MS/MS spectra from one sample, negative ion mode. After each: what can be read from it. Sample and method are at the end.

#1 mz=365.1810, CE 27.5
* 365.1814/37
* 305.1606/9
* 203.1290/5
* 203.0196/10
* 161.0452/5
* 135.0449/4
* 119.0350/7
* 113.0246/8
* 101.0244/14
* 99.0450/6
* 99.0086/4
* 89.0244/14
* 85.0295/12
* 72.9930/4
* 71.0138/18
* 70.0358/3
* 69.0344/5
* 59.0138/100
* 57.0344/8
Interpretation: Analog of 2-(6-hydroxy-2,6-dimethylocta-2,7-dienoxy)-6-(hydroxymethyl)oxane-3,4,5-triol (C=CC(C)(O)CCC=C(C)COC1OC(CO)C(O)C(O)C1O); mass difference +34.0055, +H2O2. Formula C16H30O9, [M-H]-. Most simply two hydroxyls across a double bond, position undetermined. The link is tentative.
Peaks: 57.0344 C3H5O- | 59.0138 C2H3O2- | 69.0344 C4H5O- | 71.0138 C3H3O2- | 72.9930 C2HO3- | 85.0295 C4H5O2- | 89.0244 C3H5O3- | 99.0086 C4H3O3- | 101.0244 C4H5O3- | 113.0246 C5H5O3- | 119.0350 C4H7O4- | 161.0452 C6H9O5- | 203.1290 C10H19O4- | 365.1814 C16H29O9- (precursor)

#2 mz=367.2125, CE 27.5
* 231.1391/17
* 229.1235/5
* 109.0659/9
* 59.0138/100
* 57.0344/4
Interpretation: Best ion formula, uncertain: C20H31O6-. (p = 0.54).
Peaks: 59.0138 C2H3O2- | 109.0659 C7H9O- | 231.1391 C15H19O2-

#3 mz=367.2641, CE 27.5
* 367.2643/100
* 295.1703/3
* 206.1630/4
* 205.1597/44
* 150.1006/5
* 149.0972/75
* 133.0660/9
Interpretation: Ion C25H35O2-, likely [M-H]- of C25H36O2; structure open. Likely class: Benzene and substituted derivatives. (p = 1.00).
Candidates for C25H36O2 [M-H]-, with the chance of each: CC(C)(C)CC(C)(C)c1ccc(O)c(Cc2cc(C(C)(C)C)ccc2O)c1 (in silico) (0.18) | CC(C)(C)c1cc(Cc2cccc(C(C)(C)C)c2O)c(O)c(C(C)(C)C)c1 (0.04) | CC(C)(C)c1ccc(O)c(Cc2cc(C(C)(C)C)cc(C(C)(C)C)c2O)c1 (in silico) (0.03) | something else (0.75)
Peaks: 133.0660 C9H9O- | 149.0972 C10H13O- | 205.1597 C14H21O- | 367.2643 C25H35O2- (precursor)

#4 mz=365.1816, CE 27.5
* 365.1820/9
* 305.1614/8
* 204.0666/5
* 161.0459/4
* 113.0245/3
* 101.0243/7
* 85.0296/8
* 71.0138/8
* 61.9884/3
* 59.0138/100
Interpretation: Ion C16H29O9-, likely [M-H]- of C16H30O9; structure open. Likely class: Fatty Acyls. (p = 0.96).
Peaks: 59.0138 C2H3O2- | 71.0138 C3H3O2- | 85.0296 C4H5O2- | 101.0243 C4H5O3- | 161.0459 C6H9O5- | 305.1614 C14H25O7- | 365.1820 C16H29O9- (precursor)

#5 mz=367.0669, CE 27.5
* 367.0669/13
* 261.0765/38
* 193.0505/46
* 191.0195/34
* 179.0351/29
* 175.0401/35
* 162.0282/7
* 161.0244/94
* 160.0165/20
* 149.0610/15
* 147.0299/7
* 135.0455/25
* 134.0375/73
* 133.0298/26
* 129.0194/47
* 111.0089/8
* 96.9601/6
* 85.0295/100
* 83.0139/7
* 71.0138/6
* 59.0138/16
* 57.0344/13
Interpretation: Ion C16H15O10-, likely [M-H]- of C16H16O10; structure open. (p = 0.95).
Candidates for C16H16O10 [M-H]-, with the chance of each: COc1cc(C=CC(=O)OC(C(=O)O)C2OC(=O)C(O)C2O)ccc1O (in silico) (0.05) | COc1cc(C=CC(=O)OC(=O)CC(O)(CC(=O)O)C(=O)O)ccc1O (0.04) | COc1cc(C=CC(=O)OC2C(O)C(=O)OC2C(O)C(=O)O)ccc1O (in silico) (0.03) | something else (0.88)
Peaks: 57.0344 C3H5O- | 59.0138 C2H3O2- | 71.0138 C3H3O2- | 83.0139 C4H3O2- | 85.0295 C4H5O2- | 111.0089 C5H3O3- | 129.0194 C5H5O4- | 133.0298 C8H5O2- | 134.0375 C8H6O2-• | 135.0455 C8H7O2- | 147.0299 C5H7O5- | 149.0610 C9H9O2- | 161.0244 C9H5O3- | 175.0401 C10H7O3- | 179.0351 C9H7O4- | 191.0195 C6H7O7- | 193.0505 C10H9O4- | 261.0765 C14H13O5- | 367.0669 C16H15O10- (precursor)

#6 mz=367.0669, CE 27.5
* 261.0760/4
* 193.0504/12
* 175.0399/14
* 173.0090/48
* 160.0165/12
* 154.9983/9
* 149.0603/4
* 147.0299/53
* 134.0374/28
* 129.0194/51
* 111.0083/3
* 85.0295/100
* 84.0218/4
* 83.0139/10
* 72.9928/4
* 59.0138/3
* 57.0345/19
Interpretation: Ion C16H15O10-, likely [M-H]- of C16H16O10; structure open. (p = 0.98).
Candidates for C16H16O10 [M-H]-, with the chance of each: COc1cc(C=CC(=O)OC(C(=O)O)C2OC(=O)C(O)C2O)ccc1O (in silico) (0.05) | COc1cc(C=CC(=O)OC(=O)CC(O)(CC(=O)O)C(=O)O)ccc1O (0.04) | COc1cc(C=CC(=O)OC2C(O)C(=O)OC2C(O)C(=O)O)ccc1O (in silico) (0.03) | something else (0.88)
Peaks: 57.0345 C3H5O- | 83.0139 C4H3O2- | 85.0295 C4H5O2- | 129.0194 C5H5O4- | 134.0374 C8H6O2-• | 147.0299 C5H7O5- | 173.0090 C6H5O6- | 175.0399 C10H7O3- | 193.0504 C10H9O4-

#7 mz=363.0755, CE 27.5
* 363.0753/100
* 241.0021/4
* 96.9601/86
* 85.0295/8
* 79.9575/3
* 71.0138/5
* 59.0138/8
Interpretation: Ion C14H19O9S-, likely [M-H]- of C14H20O9S; structure open. Likely class: Organooxygen compounds. (p = 0.99).
Candidates for C14H20O9S [M-H]-, with the chance of each: O=S(=O)(O)OC1C(OCCc2ccccc2)OC(CO)C(O)C1O (in silico) (0.09) | O=S(=O)(O)OC1C(O)C(CO)OC(OCCc2ccccc2)C1O (in silico) (0.04) | something else (0.87)
Peaks: 59.0138 C2H3O2- | 71.0138 C3H3O2- | 85.0295 C4H5O2- | 96.9601 HO4S- | 241.0021 C6H9O8S- | 363.0753 C14H19O9S- (precursor)

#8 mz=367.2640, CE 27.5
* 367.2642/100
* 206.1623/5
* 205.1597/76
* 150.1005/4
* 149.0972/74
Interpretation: Ion C25H35O2-, likely [M-H]- of C25H36O2; structure open. Likely class: Benzene and substituted derivatives. (p = 1.00).
Candidates for C25H36O2 [M-H]-, with the chance of each: CC(C)(C)CC(C)(C)c1ccc(O)c(Cc2cc(C(C)(C)C)ccc2O)c1 (in silico) (0.18) | CC(C)(C)c1cc(Cc2cccc(C(C)(C)C)c2O)c(O)c(C(C)(C)C)c1 (0.04) | CC(C)(C)c1ccc(O)c(Cc2cc(C(C)(C)C)cc(C(C)(C)C)c2O)c1 (in silico) (0.03) | something else (0.75)
Peaks: 149.0972 C10H13O- | 205.1597 C14H21O- | 367.2642 C25H35O2- (precursor)

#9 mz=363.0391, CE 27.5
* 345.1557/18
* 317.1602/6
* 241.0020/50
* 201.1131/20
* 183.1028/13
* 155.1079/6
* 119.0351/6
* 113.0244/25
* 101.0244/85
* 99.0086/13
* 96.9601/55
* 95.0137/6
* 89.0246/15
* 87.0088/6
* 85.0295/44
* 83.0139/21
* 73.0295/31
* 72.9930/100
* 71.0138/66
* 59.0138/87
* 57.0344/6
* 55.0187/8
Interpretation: Best ion formula, uncertain: C13H15O10S-. (p = 0.78).
Peaks: 55.0187 C3H3O- | 57.0344 C3H5O- | 59.0138 C2H3O2- | 71.0138 C3H3O2- | 72.9930 C2HO3- | 73.0295 C3H5O2- | 83.0139 C4H3O2- | 85.0295 C4H5O2- | 87.0088 C3H3O3- | 89.0246 C3H5O3- | 95.0137 C5H3O2- | 96.9601 HO4S- | 99.0086 C4H3O3- | 101.0244 C4H5O3- | 113.0244 C5H5O3- | 119.0351 C4H7O4- | 183.1028 C10H15O3- | 241.0020 C6H9O8S-

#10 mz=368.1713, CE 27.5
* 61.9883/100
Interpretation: Ion formula C18H26NO7-; adduct and structure open. (p = 0.96).

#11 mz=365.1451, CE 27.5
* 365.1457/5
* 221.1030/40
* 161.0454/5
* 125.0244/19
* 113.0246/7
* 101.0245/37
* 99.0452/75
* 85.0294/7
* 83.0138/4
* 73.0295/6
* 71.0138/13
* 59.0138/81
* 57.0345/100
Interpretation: Ion formula C15H25O10-; adduct and structure open. Likely class: Saccharolipids. (p = 1.00).
Peaks: 57.0345 C3H5O- | 59.0138 C2H3O2- | 71.0138 C3H3O2- | 73.0295 C3H5O2- | 85.0294 C4H5O2- | 99.0452 C5H7O2- | 101.0245 C4H5O3- | 113.0246 C5H5O3- | 125.0244 C6H5O3- | 161.0454 C6H9O5- | 221.1030 C9H17O6- | 365.1457 C15H25O10- (precursor)

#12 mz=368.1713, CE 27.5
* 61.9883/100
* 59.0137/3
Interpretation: Ion formula C18H26NO7-; adduct and structure open. (p = 0.97).

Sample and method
Species named by the depositors: Begonia cucullata
MS platform: Q Exactive
Project: Reference metabolome of Begonia cucullata, several tissues, redundant spectra removed
